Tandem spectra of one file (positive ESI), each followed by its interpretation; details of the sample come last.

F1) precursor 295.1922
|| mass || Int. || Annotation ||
|| 57.0696 || 76 || C4H9+ ||
|| 67.0552 || 18 || C5H7+ ||
|| 81.0720 || 9 ||  ||
|| 83.0856 || 5 || C6H11+ ||
|| 85.0283 || 46 || C4H5O2+ ||
|| 95.0881 || 23 ||  ||
|| 100.1119 || 12 ||  ||
|| 101.0248 || 32 ||  ||
|| 111.0813 || 15 || C7H11O+ (loss of C10H16O3) ||
|| 119.0887 || 10 ||  ||
|| 133.1021 || 13 || C10H13+ (loss of C7H14O4) ||
|| 137.0603 || 6 || C8H9O2+ (loss of C9H18O2) ||
|| 161.0960 || 22 || C11H13O+ (loss of C6H14O3) ||
|| 175.1098 || 21 ||  ||
|| 181.0829 || 7 ||  ||
|| 184.1195 || 7 ||  ||
|| 193.1237 || 27 || C12H17O2+ (loss of C5H10O2) ||
|| 194.1257 || 12 ||  ||
|| 203.1034 || 10 ||  ||
|| 205.1181 || 7 ||  ||
|| 206.0680 || 7 ||  ||
|| 212.9307 || 15 ||  ||
|| 217.1574 || 12 ||  ||
|| 221.1183 || 100 || C13H17O3+ (loss of C4H10O) ||
|| 222.1162 || 14 ||  ||
|| 248.9740 || 11 ||  ||
|| 259.1741 || 11 ||  ||
|| 295.1926 || 37 || C17H27O4+ (precursor) ||
Interpretation: Ion formula C17H27O4+; adduct and structure open. (p = 1.00). Eluted at 14.0 min.

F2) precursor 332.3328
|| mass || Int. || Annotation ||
|| 83.0825 || 1 ||  ||
|| 109.1007 || 1 ||  ||
|| 135.1173 || 5 || C10H15+ (loss of C13H27N) ||
|| 189.8825 || 2 ||  ||
|| 191.1804 || 83 || C14H23+ (loss of C9H19N) ||
|| 191.2287 || 1 ||  ||
|| 192.1844 || 2 ||  ||
|| 223.0641 || 1 ||  ||
|| 297.0839 || 2 ||  ||
|| 297.2451 || 20 ||  ||
|| 300.1610 || 2 ||  ||
|| 300.2577 || 1 ||  ||
|| 301.1259 || 1 ||  ||
|| 304.1915 || 1 ||  ||
|| 314.0450 || 1 ||  ||
|| 314.2783 || 4 ||  ||
|| 315.0994 || 2 ||  ||
|| 315.2121 || 2 ||  ||
|| 315.2592 || 2 ||  ||
|| 316.3093 || 1 ||  ||
|| 317.1088 || 2 ||  ||
|| 332.3320 || 100 || C23H42N+ (precursor) ||
Interpretation: Ion formula C23H42N+; adduct and structure open. (p = 0.90). Eluted at 15.2 min.

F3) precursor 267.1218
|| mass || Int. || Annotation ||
|| 55.0182 || 7 || C3H3O+ ||
|| 57.0338 || 12 || C3H5O+ ||
|| 61.0285 || 16 || C2H5O2+ ||
|| 67.0564 || 8 ||  ||
|| 69.0337 || 42 || C4H5O+ (loss of C10H14O4) ||
|| 77.0395 || 3 ||  ||
|| 81.0309 || 11 ||  ||
|| 83.0507 || 27 ||  ||
|| 85.0299 || 26 ||  ||
|| 93.0700 || 26 || C7H9+ (loss of C7H10O5) ||
|| 95.0808 || 2 ||  ||
|| 105.0689 || 3 ||  ||
|| 111.0433 || 4 || C6H7O2+ (loss of C8H12O3) ||
|| 117.0541 || 8 || C5H9O3+ (loss of C9H10O2) ||
|| 121.0647 || 100 || C8H9O+ (loss of C6H10O4) ||
|| 121.1084 || 1 ||  ||
|| 121.1545 || 1 ||  ||
|| 142.0808 || 2 ||  ||
|| 147.0612 || 6 ||  ||
|| 163.0896 || 4 ||  ||
|| 206.9788 || 3 ||  ||
|| 219.0419 || 5 ||  ||
Interpretation: Ion formula C14H19O5+; adduct and structure open. (p = 1.00). Eluted at 13.3 min.
Structure candidates for C14H20O6 [M+H-H2O]+, most likely first: Cc1ccc(C2OC(CO)C(O)C(C(O)CO)O2)cc1 6%; Cc1ccc(C2OCC(O)C(C(O)C(O)CO)O2)cc1 6%; none of these 88%

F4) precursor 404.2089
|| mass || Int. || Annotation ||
|| 69.0335 || 44 || C4H5O+ ||
|| 80.0535 || 7 ||  ||
|| 81.0337 || 6 || C5H5O+ ||
|| 85.0309 || 3 ||  ||
|| 85.0644 || 5 || C5H9O+ ||
|| 93.0711 || 6 ||  ||
|| 96.0857 || 5 ||  ||
|| 103.0367 || 11 ||  ||
|| 105.0700 || 100 || C8H9+ ||
|| 121.0657 || 47 || C8H9O+ ||
|| 129.0552 || 21 || C6H9O3+ ||
|| 131.0002 || 5 ||  ||
|| 145.0527 || 4 ||  ||
|| 147.0670 || 18 ||  ||
|| 186.2198 || 5 ||  ||
|| 189.0157 || 7 ||  ||
|| 203.1027 || 3 ||  ||
|| 207.9896 || 3 ||  ||
|| 232.1320 || 5 ||  ||
|| 267.1228 || 9 || C14H19O5+ (loss of C8H11NO) ||
|| 293.0998 || 4 ||  ||
|| 312.8450 || 3 ||  ||
|| 340.9226 || 2 ||  ||
|| 340.9786 || 3 ||  ||
|| 350.1843 || 3 ||  ||
|| 386.1200 || 3 ||  ||
|| 386.3275 || 2 ||  ||
|| 387.1816 || 5 || C22H27O6+ (loss of NH3) ||
Interpretation: Ion C22H30NO6+, likely [M+NH4]+ of C22H26O6; structure open. (p = 0.93). Eluted at 14.1 min.
Structure candidates for C22H26O6 [M+NH4]+, most likely first: Cc1ccc(C2OC3COC(c4ccc(C)cc4)OC3C(C(O)CO)O2)cc1 27%; Cc1ccc(C2OCC(C(O)C(O)C3COC(c4ccc(C)cc4)O3)O2)cc1 9%; Cc1ccccc1C1OC2COC(c3ccccc3C)OC2C(C(O)CO)O1 4%; Cc1ccc(C2OCC(C3OC(c4ccc(C)cc4)OC3C(O)CO)O2)cc1 3%; none of these 57%

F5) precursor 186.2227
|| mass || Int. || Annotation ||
|| 57.0700 || 100 || C4H9+ (loss of C8H19N) ||
|| 65.0387 || 4 ||  ||
|| 71.0855 || 36 || C5H11+ (loss of C7H17N) ||
|| 83.0864 || 2 ||  ||
|| 85.1011 || 23 || C6H13+ (loss of C6H15N) ||
|| 87.0349 || 1 ||  ||
|| 121.9562 || 3 ||  ||
|| 140.9744 || 2 ||  ||
|| 186.2221 || 17 || C12H28N+ (precursor) ||
Interpretation: Ion formula C12H28N+; adduct and structure open. (p = 1.00). Eluted at 14.0 min.

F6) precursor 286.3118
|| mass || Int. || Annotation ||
|| 57.0692 || 3 || C4H9+ ||
|| 62.0598 || 5 || C2H8NO+ ||
|| 71.0859 || 3 || C5H11+ ||
|| 130.0422 || 1 ||  ||
|| 133.0983 || 5 ||  ||
|| 163.0764 || 2 ||  ||
|| 212.2379 || 14 || C14H30N+ (loss of C4H10O) ||
|| 230.2482 || 49 || C14H32NO+ (loss of C4H8) ||
|| 268.2985 || 2 ||  ||
|| 286.3117 || 100 || C18H40NO+ (precursor) ||
Interpretation: Ion C18H40NO+, likely [M+H]+ of C18H39NO; structure open. (p = 0.93). Eluted at 14.3 min.

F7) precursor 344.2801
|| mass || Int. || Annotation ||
|| 60.0805 || 12 || C3H10N+ ||
|| 69.0319 || 5 ||  ||
|| 81.0702 || 2 ||  ||
|| 85.0288 || 100 || C4H5O2+ ||
|| 85.0619 || 2 ||  ||
|| 124.0406 || 3 ||  ||
|| 138.0631 || 4 ||  ||
|| 138.0896 || 6 ||  ||
|| 144.1010 || 6 ||  ||
|| 159.1155 || 3 ||  ||
|| 171.0142 || 7 ||  ||
|| 181.1213 || 3 ||  ||
|| 183.1694 || 3 ||  ||
|| 186.9855 || 4 ||  ||
|| 216.1838 || 3 ||  ||
|| 248.9605 || 3 ||  ||
|| 266.9202 || 3 ||  ||
|| 280.9318 || 4 ||  ||
|| 281.1695 || 2 ||  ||
|| 285.2095 || 13 ||  ||
|| 289.8537 || 4 ||  ||
|| 298.9231 || 4 ||  ||
|| 307.8636 || 2 ||  ||
|| 309.1813 || 3 ||  ||
|| 312.2019 || 4 ||  ||
|| 326.2319 || 3 ||  ||
|| 341.1623 || 6 ||  ||
|| 344.2807 || 46 || C19H38NO4+ (precursor) ||
Interpretation: Ion formula C19H38NO4+; adduct and structure open. (p = 1.00). Eluted at 14.3 min.

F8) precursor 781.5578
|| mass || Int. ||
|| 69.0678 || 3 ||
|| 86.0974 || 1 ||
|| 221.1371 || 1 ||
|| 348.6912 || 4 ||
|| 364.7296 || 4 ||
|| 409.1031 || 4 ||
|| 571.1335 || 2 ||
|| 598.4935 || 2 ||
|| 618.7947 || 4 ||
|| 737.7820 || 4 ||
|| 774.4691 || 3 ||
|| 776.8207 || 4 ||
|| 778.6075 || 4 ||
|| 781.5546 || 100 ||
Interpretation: Not annotated. Eluted at 15.3 min.

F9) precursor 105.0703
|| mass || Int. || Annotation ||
|| 65.9749 || 1 ||  ||
|| 76.9969 || 3 ||  ||
|| 77.0395 || 43 || C6H5+ (loss of C2H4) ||
|| 79.0539 || 31 || C6H7+ (loss of C2H2) ||
|| 102.9179 || 1 ||  ||
|| 103.0541 || 9 ||  ||
|| 105.0704 || 100 || C8H9+ (precursor) ||
Interpretation: Ion formula C8H9+; adduct and structure open. (p = 1.00). Eluted at 13.3 min.

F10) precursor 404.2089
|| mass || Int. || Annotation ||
|| 61.0274 || 1 ||  ||
|| 69.0338 || 11 || C4H5O+ ||
|| 83.0509 || 2 ||  ||
|| 85.0267 || 2 ||  ||
|| 87.0444 || 1 ||  ||
|| 91.0545 || 1 ||  ||
|| 93.0704 || 2 ||  ||
|| 97.0277 || 2 ||  ||
|| 101.0596 || 1 ||  ||
|| 105.0702 || 100 || C8H9+ ||
|| 105.1069 || 3 ||  ||
|| 106.0743 || 2 ||  ||
|| 111.0440 || 3 ||  ||
|| 119.0496 || 2 ||  ||
|| 121.0655 || 53 || C8H9O+ ||
|| 121.1049 || 1 ||  ||
|| 127.0400 || 1 ||  ||
|| 129.0551 || 12 || C6H9O3+ ||
|| 147.0661 || 9 || C6H11O4+ ||
|| 267.1255 || 2 ||  ||
Interpretation: Ion C22H30NO6+, likely [M+NH4]+ of C22H26O6; structure open. (p = 0.98). Eluted at 13.3 min.
Structure candidates for C22H26O6 [M+NH4]+, most likely first: Cc1ccc(C2OC3COC(c4ccc(C)cc4)OC3C(C(O)CO)O2)cc1 38%; Cc1ccc(C2OCC(C(O)C(O)C3COC(c4ccc(C)cc4)O3)O2)cc1 9%; Cc1ccccc1C1OC2COC(c3ccccc3C)OC2C(C(O)CO)O1 4%; Cc1ccc(C2OCC(C3OC(c4ccc(C)cc4)OC3C(O)CO)O2)cc1 3%; none of these 46%

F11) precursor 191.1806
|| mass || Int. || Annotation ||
|| 57.0693 || 14 || C4H9+ (loss of C10H14) ||
|| 69.0673 || 5 ||  ||
|| 81.0695 || 3 || C6H9+ (loss of C8H14) ||
|| 83.0851 || 24 || C6H11+ (loss of C8H12) ||
|| 109.1013 || 4 || C8H13+ (loss of C6H10) ||
|| 121.1025 || 25 ||  ||
|| 135.1167 || 58 || C10H15+ (loss of C4H8) ||
|| 138.0136 || 1 ||  ||
|| 149.1327 || 7 || C11H17+ (loss of C3H6) ||
|| 191.1798 || 100 || C14H23+ (precursor) ||
Interpretation: Ion formula C14H23+; adduct and structure open. (p = 1.00). Eluted at 15.2 min.
Structure candidates for C14H24O [M+H-H2O]+, most likely first: CC(C)=CC1(O)C2(C)CCC(C2)C1(C)C 4%; 2-methyl-4-(2,6,6-trimethylcyclohexen-1-yl)but-3-en-2-ol, CC1=C(C=CC(C)(C)O)C(C)(C)CCC1 4%; 1,2,3,3,5,6-hexamethylbicyclo[2.2.2]oct-5-en-2-ol, CC1=C(C)C2(C)CCC1C(C)(C)C2(C)O 3%; none of these 89%

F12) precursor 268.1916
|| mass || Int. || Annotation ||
|| 67.0534 || 6 || C5H7+ ||
|| 113.0591 || 1 || C6H9O2+ (loss of C9H17NO) ||
|| 119.0868 || 17 ||  ||
|| 119.1395 || 1 ||  ||
|| 131.0704 || 25 || C6H11O3+ (loss of C9H15N) ||
|| 202.0341 || 2 ||  ||
|| 205.0589 || 6 ||  ||
|| 218.9995 || 2 ||  ||
|| 235.9092 || 3 ||  ||
|| 236.9064 || 1 ||  ||
|| 236.9444 || 7 ||  ||
|| 236.9830 || 7 ||  ||
|| 250.1869 || 4 ||  ||
|| 250.8744 || 1 ||  ||
|| 250.9368 || 1 ||  ||
|| 251.1635 || 21 || C15H23O3+ (loss of NH3) ||
|| 252.1254 || 1 ||  ||
|| 268.1909 || 100 || C15H26NO3+ (precursor) ||
Interpretation: Ion formula C15H26NO3+; adduct and structure open. (p = 0.91). Eluted at 13.6 min.

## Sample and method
Species: Mus musculus
Mass spectrometer: 6545 Q-TOF LC/MS
Preparation in this study: BALF extracted with chloroform-methanol-water (1:3:1); LC-MS/MS on Agilent 6545 Q-TOF, Poroshell 120 SB-C18 column (2.1 x 100 mm, 2.7 um), positive electrospray.
This injection: treatment: sham; material: bronchoalveolar lavage fluid; extract: chloroform-methanol-water (1:3:1); health: ARDS (acute respiratory distress syndrome); latitude and longitude as deposited: 40.00 N, 83.02 W
Study: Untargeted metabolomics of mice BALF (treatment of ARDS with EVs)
